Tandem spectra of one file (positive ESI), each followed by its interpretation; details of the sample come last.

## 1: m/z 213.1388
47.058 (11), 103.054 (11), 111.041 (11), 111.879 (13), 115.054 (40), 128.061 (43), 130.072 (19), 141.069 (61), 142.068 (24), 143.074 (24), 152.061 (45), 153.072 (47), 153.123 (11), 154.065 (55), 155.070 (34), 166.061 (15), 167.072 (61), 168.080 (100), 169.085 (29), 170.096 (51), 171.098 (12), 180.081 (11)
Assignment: Ion C14H17N2+, likely [M+H]+ of C14H16N2; structure open. Confidence 0.95. Retention time: 194 s.
Candidates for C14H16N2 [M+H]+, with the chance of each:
  1-(1-Naphthyl)piperazine, c1ccc2c(N3CCNCC3)cccc2c1 11%
  not listed 89%

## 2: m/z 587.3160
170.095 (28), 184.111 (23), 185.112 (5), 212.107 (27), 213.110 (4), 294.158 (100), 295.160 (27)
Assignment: Ion formula C36H39N6O2+; adduct and structure open. Confidence 0.96. Retention time: 209 s.

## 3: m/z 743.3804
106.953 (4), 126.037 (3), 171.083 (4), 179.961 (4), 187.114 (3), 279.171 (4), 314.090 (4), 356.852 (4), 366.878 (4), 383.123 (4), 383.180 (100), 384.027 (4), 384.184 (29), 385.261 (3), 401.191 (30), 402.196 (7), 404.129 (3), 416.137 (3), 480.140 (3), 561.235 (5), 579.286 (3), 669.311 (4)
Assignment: Ion formula C42H56NaO10+; adduct and structure open. Confidence 0.96. Retention time: 235 s.
Candidates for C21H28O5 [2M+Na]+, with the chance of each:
  Cortisone, CC12CCC(=O)C=C1CCC1C2C(=O)CC2(C)C1CCC2(O)C(=O)CO 30%
  COC(=O)C1(C)CCCC23COC4C5OC(=O)C=C5C(C)C(CCC12)C43 8%
  CC1=C2CC3(C)OC2(CC1=O)C1(C)OC1CC(=O)C(C)(C(C)C)CC3=O 3%
  not listed 59%

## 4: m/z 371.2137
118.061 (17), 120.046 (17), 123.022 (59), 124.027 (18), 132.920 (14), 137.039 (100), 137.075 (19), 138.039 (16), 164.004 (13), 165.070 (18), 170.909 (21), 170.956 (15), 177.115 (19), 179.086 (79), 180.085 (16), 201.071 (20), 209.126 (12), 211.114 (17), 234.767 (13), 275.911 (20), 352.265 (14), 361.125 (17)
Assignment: Ion formula C22H28FN2O2+; adduct and structure open. Confidence 0.91. Retention time: 252 s.

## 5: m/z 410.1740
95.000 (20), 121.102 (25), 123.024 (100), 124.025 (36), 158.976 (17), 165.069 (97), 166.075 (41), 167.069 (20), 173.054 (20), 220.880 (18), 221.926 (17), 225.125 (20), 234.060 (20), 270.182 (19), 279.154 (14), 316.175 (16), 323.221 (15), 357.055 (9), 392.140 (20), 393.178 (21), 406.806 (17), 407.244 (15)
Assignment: [M+H]+ of C22H23F4NO2: Trifluperidol, O=C(CCCN1CCC(O)(c2cccc(C(F)(F)F)c2)CC1)c1ccc(F)cc1. Class: Organooxygen compounds. Confidence 1.00. Retention time: 255 s.
Candidates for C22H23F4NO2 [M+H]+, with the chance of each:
  Trifluperidol, O=C(CCCN1CCC(O)(c2cccc(C(F)(F)F)c2)CC1)c1ccc(F)cc1 100%
  not listed 0%

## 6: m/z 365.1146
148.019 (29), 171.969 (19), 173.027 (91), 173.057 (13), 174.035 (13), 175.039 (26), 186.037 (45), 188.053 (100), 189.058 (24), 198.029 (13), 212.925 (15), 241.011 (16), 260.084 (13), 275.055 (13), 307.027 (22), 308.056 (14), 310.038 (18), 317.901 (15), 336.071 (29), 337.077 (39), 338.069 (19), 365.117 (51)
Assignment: Ion formula C21H21N2S2+; adduct and structure open. Class: Benzothiazoles. Confidence 0.94. Retention time: 306 s.

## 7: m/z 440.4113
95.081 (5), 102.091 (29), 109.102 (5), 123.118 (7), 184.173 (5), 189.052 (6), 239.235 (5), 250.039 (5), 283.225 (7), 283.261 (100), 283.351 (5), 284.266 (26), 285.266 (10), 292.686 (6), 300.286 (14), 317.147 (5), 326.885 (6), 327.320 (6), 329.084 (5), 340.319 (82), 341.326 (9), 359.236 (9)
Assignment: Ion C27H54NO3+, likely [M+H]+ of C27H53NO3; structure open. Confidence 0.91. Retention time: 359 s.
Candidates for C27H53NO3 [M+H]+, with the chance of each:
  CCCCCCCCCCCCCCCC(=O)OCCN1C(C)(C)CC(O)CC1(C)C (in silico) 21%
  not listed 79%

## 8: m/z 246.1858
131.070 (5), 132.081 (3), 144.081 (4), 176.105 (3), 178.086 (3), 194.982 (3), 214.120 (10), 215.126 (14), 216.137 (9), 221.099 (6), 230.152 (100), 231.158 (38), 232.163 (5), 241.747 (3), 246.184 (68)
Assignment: Ion C16H24NO+, likely [M+H]+ of C16H23NO; structure open. Confidence 0.91. Retention time: 388 s.
Candidates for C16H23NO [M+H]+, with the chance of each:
  5,7-ditert-butyl-2-methyl-1,3-benzoxazole, Cc1nc2cc(C(C)(C)C)cc(C(C)(C)C)c2o1 33%
  6,8-ditert-butyl-2H-pyrano[2,3-c]pyridine, CC(C)(C)c1cc2c(c(C(C)(C)C)n1)OCC=C2 4%
  not listed 63%

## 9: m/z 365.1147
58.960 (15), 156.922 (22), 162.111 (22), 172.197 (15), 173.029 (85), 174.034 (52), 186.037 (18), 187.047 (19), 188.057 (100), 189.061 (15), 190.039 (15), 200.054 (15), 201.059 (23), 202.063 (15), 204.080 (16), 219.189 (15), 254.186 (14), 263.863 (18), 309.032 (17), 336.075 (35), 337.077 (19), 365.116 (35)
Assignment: Ion formula C21H21N2S2+; adduct and structure open. Confidence 0.90. Retention time: 396 s.

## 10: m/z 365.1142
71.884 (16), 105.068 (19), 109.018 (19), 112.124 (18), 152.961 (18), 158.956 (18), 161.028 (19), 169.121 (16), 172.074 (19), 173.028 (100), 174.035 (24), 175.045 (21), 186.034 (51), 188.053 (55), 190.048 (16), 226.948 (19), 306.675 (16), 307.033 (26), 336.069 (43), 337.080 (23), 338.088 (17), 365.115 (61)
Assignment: Ion formula C21H21N2S2+; adduct and structure open. Confidence 0.94. Retention time: 469 s.

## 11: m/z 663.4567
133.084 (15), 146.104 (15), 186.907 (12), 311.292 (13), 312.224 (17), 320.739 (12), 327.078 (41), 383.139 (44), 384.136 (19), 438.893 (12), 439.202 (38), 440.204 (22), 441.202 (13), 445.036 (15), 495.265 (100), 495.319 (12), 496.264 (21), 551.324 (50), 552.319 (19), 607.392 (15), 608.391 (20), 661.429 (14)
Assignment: Ion formula C42H64O4P+; adduct and structure open. Confidence 0.95. Retention time: 471 s.
Candidates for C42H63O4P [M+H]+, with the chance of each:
  Tris(2,4-di-tert-butylphenyl)phosphate, CC(C)(C)c1ccc(OP(=O)(Oc2ccc(C(C)(C)C)cc2C(C)(C)C)Oc2ccc(C(C)(C)C)cc2C(C)(C)C)c(C(C)(C)C)c1 21%
  tris(2,6-ditert-butylphenyl) phosphate, CC(C)(C)c1cccc(C(C)(C)C)c1OP(=O)(Oc1c(C(C)(C)C)cccc1C(C)(C)C)Oc1c(C(C)(C)C)cccc1C(C)(C)C 4%
  tris(2,5-ditert-butylphenyl) phosphate, CC(C)(C)c1ccc(C(C)(C)C)c(OP(=O)(Oc2cc(C(C)(C)C)ccc2C(C)(C)C)Oc2cc(C(C)(C)C)ccc2C(C)(C)C)c1 3%
  not listed 72%

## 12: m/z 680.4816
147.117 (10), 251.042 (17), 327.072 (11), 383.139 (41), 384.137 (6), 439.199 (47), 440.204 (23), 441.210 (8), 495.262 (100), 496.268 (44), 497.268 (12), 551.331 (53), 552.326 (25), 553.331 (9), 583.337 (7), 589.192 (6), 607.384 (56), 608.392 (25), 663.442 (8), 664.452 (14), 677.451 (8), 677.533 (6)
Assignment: Ion formula C42H67NO4P+; adduct and structure open. Confidence 0.94. Retention time: 476 s.

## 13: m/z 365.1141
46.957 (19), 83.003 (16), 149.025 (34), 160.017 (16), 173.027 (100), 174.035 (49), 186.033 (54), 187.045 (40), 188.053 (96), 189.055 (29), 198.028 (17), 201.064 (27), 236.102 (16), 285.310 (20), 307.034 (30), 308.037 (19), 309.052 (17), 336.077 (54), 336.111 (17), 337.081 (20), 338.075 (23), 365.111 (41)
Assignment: Ion formula C21H21N2S2+; adduct and structure open. Confidence 0.98. Retention time: 490 s.

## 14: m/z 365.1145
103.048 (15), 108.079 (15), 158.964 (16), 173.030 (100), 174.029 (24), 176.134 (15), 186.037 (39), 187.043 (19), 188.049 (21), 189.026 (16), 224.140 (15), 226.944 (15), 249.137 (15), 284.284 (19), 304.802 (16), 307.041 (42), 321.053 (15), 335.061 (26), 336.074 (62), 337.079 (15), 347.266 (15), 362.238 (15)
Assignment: Ion formula C21H21N2S2+; adduct and structure open. Confidence 0.93. Retention time: 536 s.

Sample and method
Mass spectrometer: maXis
Preparation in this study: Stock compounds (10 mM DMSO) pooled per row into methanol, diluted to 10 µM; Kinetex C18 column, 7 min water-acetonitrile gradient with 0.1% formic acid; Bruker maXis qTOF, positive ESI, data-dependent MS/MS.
Sample metadata: extract: methanol; run type: standard; dose: 10 µM
Study: NIH Pharmacologically Active Library
